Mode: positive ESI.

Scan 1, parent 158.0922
45.0352: I = 16 / 56.0494: I = 44 [C3H6N+] / 68.0496: I = 19 / 70.0651: I = 984 [C4H8N+ loss of C2H4N2O2] / 71.0490: I = 53 [C4H7O+ loss of C2H5N3O] / 84.0449: I = 17 / 85.0761: I = 45 [C4H9N2+ loss of C2H3NO2] / 86.0958: I = 18 / 95.0602: I = 54 [C5H7N2+ loss of CH5NO2] / 112.0869: I = 950 [C5H10N3+ loss of CH2O2] / 112.1120: I = 236 / 113.0711: I = 36 / 115.0861: I = 25 / 141.0659: I = 78 [C6H9N2O2+ loss of NH3] / 158.0924: I = 999 [C6H12N3O2+ (precursor)]
ID: C6H12N3O2+; most likely C6H11N3O2 as [M+H]+. No structure assigned. Likely class: Carboxylic acids and derivatives. (p = 0.98). Retention time: 410 s. Energy setting: 50.
Structure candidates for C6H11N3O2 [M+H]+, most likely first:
2-amino-5-(cyanoamino)pentanoic acid, N#CNCCCC(N)C(=O)O: 0.18
NC1=NCCCC(C(=O)O)N1: 0.18
2-amino-2-(propyliminomethylimino)acetic acid, CCCN=CN=C(N)C(=O)O: 0.04
not listed: 0.60

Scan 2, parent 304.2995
56.0494: I = 46 [C3H6N+] / 58.0650: I = 371 [C3H8N+] / 70.0650: I = 114 [C4H8N+] / 71.9539: I = 24 / 74.0600: I = 53 / 84.0808: I = 36 / 86.0966: I = 82 [C5H12N+] / 91.0541: I = 999 [C7H7+] / 115.0874: I = 23 / 145.0963: I = 28 / 187.1439: I = 76 / 212.2368: I = 254 [C14H30N+ loss of C7H8] / 245.1272: I = 27 / 304.2991: I = 442 [C21H38N+ (precursor)]
ID: [M]+ of C21H38N: Benzododecinium, CCCCCCCCCCCC[N+](C)(C)Cc1ccccc1, or an isomer much like it. Likely class: Benzene and substituted derivatives. (p = 0.95). Retention time: 410 s. Energy setting: 50.
Structure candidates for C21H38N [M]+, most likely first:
Benzododecinium, CCCCCCCCCCCC[N+](C)(C)Cc1ccccc1: 0.95
not listed: 0.05

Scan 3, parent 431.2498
70.0652: I = 458 [C4H8N+] / 72.0807: I = 582 [C4H10N+] / 84.0808: I = 191 [C5H10N+] / 86.0962: I = 999 [C5H12N+] / 157.1332: I = 128 [C8H17N2O+] / 164.8120: I = 96 / 274.7057: I = 94 / 331.2176: I = 99
ID: C19H35N4O7+; most likely C19H34N4O7 as [M+H]+. No structure assigned. Likely class: Polypeptides. (p = 0.97). Retention time: 410 s. Energy setting: 50.

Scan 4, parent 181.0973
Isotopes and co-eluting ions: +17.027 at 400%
42.0337: I = 110 [C2H4N+] / 70.0652: I = 372 [C4H8N+] / 70.1008: I = 115 / 82.0650: I = 219 [C5H8N+ loss of C4H5NO2] / 84.0446: I = 142 [C4H6NO+ loss of C5H7NO] / 86.9313: I = 101 / 97.0397: I = 175 [C4H5N2O+ loss of C5H8O] / 111.0553: I = 249 [C5H7N2O+ loss of C4H6O] / 125.0343: I = 119 [C5H5N2O2+ loss of C4H8] / 125.1078: I = 136 [C7H13N2+ loss of C2O2] / 139.0502: I = 374 [C6H7N2O2+ loss of C3H6] / 153.1025: I = 317 [C8H13N2O+ loss of CO] / 181.0967: I = 999 [C9H13N2O2+ (precursor)]
ID: The ion is C9H13N2O2+. (p = 0.98). Retention time: 410 s. Energy setting: 50.

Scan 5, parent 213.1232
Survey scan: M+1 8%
70.0650: I = 999 [C4H8N+] / 72.0807: I = 20 / 86.0963: I = 39 / 116.0705: I = 114 [C5H10NO2+ loss of C5H7NO] / 123.0916: I = 70 [C7H11N2+ loss of C3H6O3] / 213.1232: I = 83 [C10H17N2O3+ (precursor)]
ID: The ion is C10H17N2O3+. Likely class: Carboxylic acids and derivatives. (p = 1.00). Retention time: 410 s. Energy setting: 50.

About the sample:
Organism or sample type: Escherichia coli
Mass spectrometer: Thermo Orbitrap Exploris 240
Material: culture supernatant
Strain: clinical isolate
Dose: 4x MIC
Time: 2 h
Dataset: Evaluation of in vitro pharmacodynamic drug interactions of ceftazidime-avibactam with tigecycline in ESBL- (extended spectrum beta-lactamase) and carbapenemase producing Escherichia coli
